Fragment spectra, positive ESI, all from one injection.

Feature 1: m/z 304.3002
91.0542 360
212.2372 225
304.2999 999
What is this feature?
The ion is C21H38N+. Class: Benzene and substituted derivatives. Eluted at 10.3 min.
Assigned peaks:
  m/z 91.0542 C7H7+
  m/z 212.2372 C14H30N+ (C7H8 lost)
  m/z 304.2999 C21H38N+ precursor

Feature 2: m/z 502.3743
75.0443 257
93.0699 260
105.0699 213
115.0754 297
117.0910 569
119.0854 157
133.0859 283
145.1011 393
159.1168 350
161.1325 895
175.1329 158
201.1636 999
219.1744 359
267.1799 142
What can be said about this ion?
C27H52NO7+; most likely C27H48O7 as [M+NH4]+. No structure assigned. Eluted at 10.3 min.
Assigned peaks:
  m/z 75.0443 C3H7O2+
  m/z 93.0699 C7H9+
  m/z 105.0699 C8H9+
  m/z 115.0754 C6H11O2+
  m/z 117.0910 C6H13O2+
  m/z 119.0854 C9H11+
  m/z 145.1011 C11H13+
  m/z 159.1168 C12H15+
  m/z 161.1325 C12H17+
  m/z 175.1329 C9H19O3+
  m/z 201.1636 C15H21+
  m/z 219.1744 C15H23O+
  m/z 267.1799 C12H27O6+

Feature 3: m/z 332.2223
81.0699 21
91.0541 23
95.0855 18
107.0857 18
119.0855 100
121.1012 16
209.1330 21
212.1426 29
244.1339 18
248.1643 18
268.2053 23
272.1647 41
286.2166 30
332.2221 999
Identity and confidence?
The ion is C20H30NO3+. Eluted at 10.3 min.
Assigned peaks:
  m/z 81.0699 C6H9+
  m/z 91.0541 C7H7+
  m/z 95.0855 C7H11+
  m/z 107.0857 C8H11+
  m/z 119.0855 C9H11+
  m/z 121.1012 C9H13+
  m/z 212.1426 C15H18N+
  m/z 244.1339 C15H18NO2+ (C5H12O lost)
  m/z 248.1643 C15H22NO2+ (C5H8O lost)
  m/z 268.2053 C19H26N+ (CH2O2 + H2O lost)
  m/z 272.1647 C17H22NO2+ (C3H8O lost)
  m/z 286.2166 C19H28NO+ (CH2O2 lost)
  m/z 332.2221 C20H30NO3+ precursor

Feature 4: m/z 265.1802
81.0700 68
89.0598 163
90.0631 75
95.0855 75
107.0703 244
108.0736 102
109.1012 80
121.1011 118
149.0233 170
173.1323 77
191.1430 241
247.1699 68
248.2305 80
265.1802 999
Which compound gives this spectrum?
The ion is C16H25O3+. Eluted at 10.4 min.
Assigned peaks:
  m/z 81.0700 C6H9+
  m/z 95.0855 C7H11+
  m/z 107.0703 C4H11O3+
  m/z 109.1012 C8H13+
  m/z 121.1011 C9H13+
  m/z 173.1323 C13H17+ (C3H8O3 lost)
  m/z 191.1430 C13H19O+ (C3H6O2 lost)
  m/z 247.1699 C16H23O2+ (H2O lost)
  m/z 265.1802 C16H25O3+ precursor

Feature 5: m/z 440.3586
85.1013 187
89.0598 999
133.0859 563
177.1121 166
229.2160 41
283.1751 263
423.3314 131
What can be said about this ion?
C22H50NO7+; most likely C22H46O7 as [M+NH4]+. No structure assigned. Class: Organooxygen compounds. Eluted at 10.3 min.
Assigned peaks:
  m/z 85.1013 C6H13+
  m/z 89.0598 C4H9O2+
  m/z 133.0859 C6H13O3+
  m/z 177.1121 C8H17O4+
  m/z 229.2160 C14H29O2+
  m/z 283.1751 C12H27O7+
  m/z 423.3314 C22H47O7+ (NH3 lost)
Candidates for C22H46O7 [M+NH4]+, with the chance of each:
  CCCCCCCCCCOCCOCCOCCOCCOCCOCCO (0.45)
  CC(C)CCCCCCCOCCOCCOCCOCCOCCOCCO (0.06)
  not listed (0.49)

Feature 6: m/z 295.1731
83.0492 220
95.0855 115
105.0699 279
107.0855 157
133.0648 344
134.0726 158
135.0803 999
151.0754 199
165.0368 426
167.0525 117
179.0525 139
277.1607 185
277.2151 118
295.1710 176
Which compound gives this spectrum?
The ion is C17H27O2S+. Eluted at 10.3 min.
Assigned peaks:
  m/z 83.0492 C5H7O+
  m/z 95.0855 C7H11+
  m/z 105.0699 C8H9+
  m/z 107.0855 C8H11+
  m/z 133.0648 C9H9O+
  m/z 134.0726 C9H10O+•
  m/z 135.0803 C9H11O+
  m/z 151.0754 C9H11O2+
  m/z 165.0368 C9H9OS+
  m/z 167.0525 C9H11OS+
  m/z 179.0525 C10H11OS+
  m/z 295.1710 C17H27O2S+ precursor

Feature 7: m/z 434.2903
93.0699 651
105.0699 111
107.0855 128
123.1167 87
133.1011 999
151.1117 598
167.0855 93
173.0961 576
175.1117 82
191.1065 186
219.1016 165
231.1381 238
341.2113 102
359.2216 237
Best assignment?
The ion is C25H40NO5+. Eluted at 10.3 min.
Assigned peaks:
  m/z 93.0699 C7H9+
  m/z 105.0699 C8H9+
  m/z 107.0855 C8H11+
  m/z 123.1167 C9H15+
  m/z 133.1011 C10H13+
  m/z 151.1117 C10H15O+
  m/z 167.0855 C13H11+
  m/z 173.0961 C12H13O+
  m/z 175.1117 C12H15O+
  m/z 191.1065 C12H15O2+
  m/z 219.1016 C13H15O3+
  m/z 231.1381 C15H19O2+
  m/z 341.2113 C22H29O3+ (C3H11NO2 lost)
  m/z 359.2216 C22H31O4+ (C3H9NO lost)

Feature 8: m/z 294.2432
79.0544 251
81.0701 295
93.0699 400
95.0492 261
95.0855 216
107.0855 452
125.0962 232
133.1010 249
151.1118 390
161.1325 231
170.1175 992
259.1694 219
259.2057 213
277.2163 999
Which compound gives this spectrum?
The ion is C18H32NO2+. Eluted at 10.1 min.
Assigned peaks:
  m/z 79.0544 C6H7+
  m/z 81.0701 C6H9+
  m/z 93.0699 C7H9+
  m/z 95.0492 C6H7O+
  m/z 95.0855 C7H11+
  m/z 107.0855 C8H11+
  m/z 125.0962 C8H13O+
  m/z 133.1010 C10H13+
  m/z 151.1118 C10H15O+
  m/z 161.1325 C12H17+
  m/z 170.1175 C9H16NO2+
  m/z 259.2057 C18H27O+ (H2O + NH3 lost)
  m/z 277.2163 C18H29O2+ (NH3 lost)

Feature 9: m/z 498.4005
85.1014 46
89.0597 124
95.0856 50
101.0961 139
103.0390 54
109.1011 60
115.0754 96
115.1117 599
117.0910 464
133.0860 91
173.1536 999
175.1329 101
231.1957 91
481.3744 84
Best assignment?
C25H56NO8+; most likely C25H52O8 as [M+NH4]+. No structure assigned. Class: Organooxygen compounds. Eluted at 10.4 min.
Assigned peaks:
  m/z 85.1014 C6H13+
  m/z 89.0597 C4H9O2+
  m/z 95.0856 C7H11+
  m/z 101.0961 C6H13O+
  m/z 103.0390 C4H7O3+
  m/z 109.1011 C8H13+
  m/z 115.0754 C6H11O2+
  m/z 115.1117 C7H15O+
  m/z 117.0910 C6H13O2+
  m/z 133.0860 C6H13O3+
  m/z 173.1536 C10H21O2+
  m/z 175.1329 C9H19O3+
  m/z 231.1957 C13H27O3+
  m/z 481.3744 C25H53O8+ (NH3 lost)
Candidates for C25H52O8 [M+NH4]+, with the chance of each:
  CCCCOCC(C)OCC(C)OCC(C)OCC(C)OCC(C)OCC(C)OCC(C)O (0.30)
  CC(C)COC(C)COC(C)COC(C)COC(C)COC(C)COC(C)COC(C)CO (0.05)
  CCCCOC(C)COC(C)COC(C)COC(C)COC(C)COC(C)COC(C)CO (0.04)
  not listed (0.61)

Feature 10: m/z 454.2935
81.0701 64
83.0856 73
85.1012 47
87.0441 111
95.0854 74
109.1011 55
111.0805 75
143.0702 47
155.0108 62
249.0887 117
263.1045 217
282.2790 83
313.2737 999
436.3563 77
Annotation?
LPE 16:0, C21H44NO7P, [M+H]+; lysophosphatidylethanolamine by its class-specific fragments. The spectrum gives chain length, not branching or attachment site. Eluted at 10.2 min.
Assigned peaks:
  m/z 81.0701 C6H9+
  m/z 83.0856 C6H11+
  m/z 85.1012 C6H13+
  m/z 87.0441 C4H7O2+
  m/z 95.0854 C7H11+
  m/z 109.1011 C8H13+
  m/z 111.0805 C7H11O+
  m/z 143.0702 C7H11O3+
  m/z 155.0108 C3H8O5P+
  m/z 249.0887 C10H18O5P+
  m/z 282.2790 C18H36NO+
  m/z 313.2737 C19H37O3+

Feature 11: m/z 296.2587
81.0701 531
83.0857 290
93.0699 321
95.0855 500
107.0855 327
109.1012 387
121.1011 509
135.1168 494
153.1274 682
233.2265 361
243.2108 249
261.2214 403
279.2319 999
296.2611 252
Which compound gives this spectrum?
The ion is C18H34NO2+. Eluted at 10.3 min.
Assigned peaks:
  m/z 81.0701 C6H9+
  m/z 83.0857 C6H11+
  m/z 93.0699 C7H9+
  m/z 95.0855 C7H11+
  m/z 107.0855 C8H11+
  m/z 109.1012 C8H13+
  m/z 121.1011 C9H13+
  m/z 135.1168 C10H15+
  m/z 153.1274 C10H17O+
  m/z 233.2265 C17H29+ (CH5NO2 lost)
  m/z 243.2108 C18H27+ (2 H2O + NH3 lost)
  m/z 261.2214 C18H29O+ (H2O + NH3 lost)
  m/z 279.2319 C18H31O2+ (NH3 lost)
  m/z 296.2611 C18H34NO2+ precursor

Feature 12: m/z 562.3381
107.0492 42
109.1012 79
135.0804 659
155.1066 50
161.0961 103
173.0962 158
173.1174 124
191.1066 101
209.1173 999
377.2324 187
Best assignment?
C31H48NO8+; most likely C31H44O8 as [M+NH4]+. No structure assigned. Class: Benzene and substituted derivatives. Eluted at 10.4 min.
Assigned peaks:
  m/z 107.0492 C7H7O+
  m/z 109.1012 C8H13+
  m/z 135.0804 C9H11O+
  m/z 155.1066 C9H15O2+
  m/z 161.0961 C11H13O+
  m/z 173.0962 C12H13O+
  m/z 173.1174 C9H17O3+
  m/z 191.1066 C12H15O2+
  m/z 209.1173 C12H17O3+
  m/z 377.2324 C22H33O5+

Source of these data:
Source given for the study: environmental samples
Instrument: Q Exactive
Preparation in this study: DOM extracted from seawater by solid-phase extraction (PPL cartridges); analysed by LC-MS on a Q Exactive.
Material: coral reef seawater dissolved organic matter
Method: Q Exactive LC-MS
Setting: coral reef
Extract: solid-phase extraction (PPL)
Project: DOM - Curacao Coral Reef
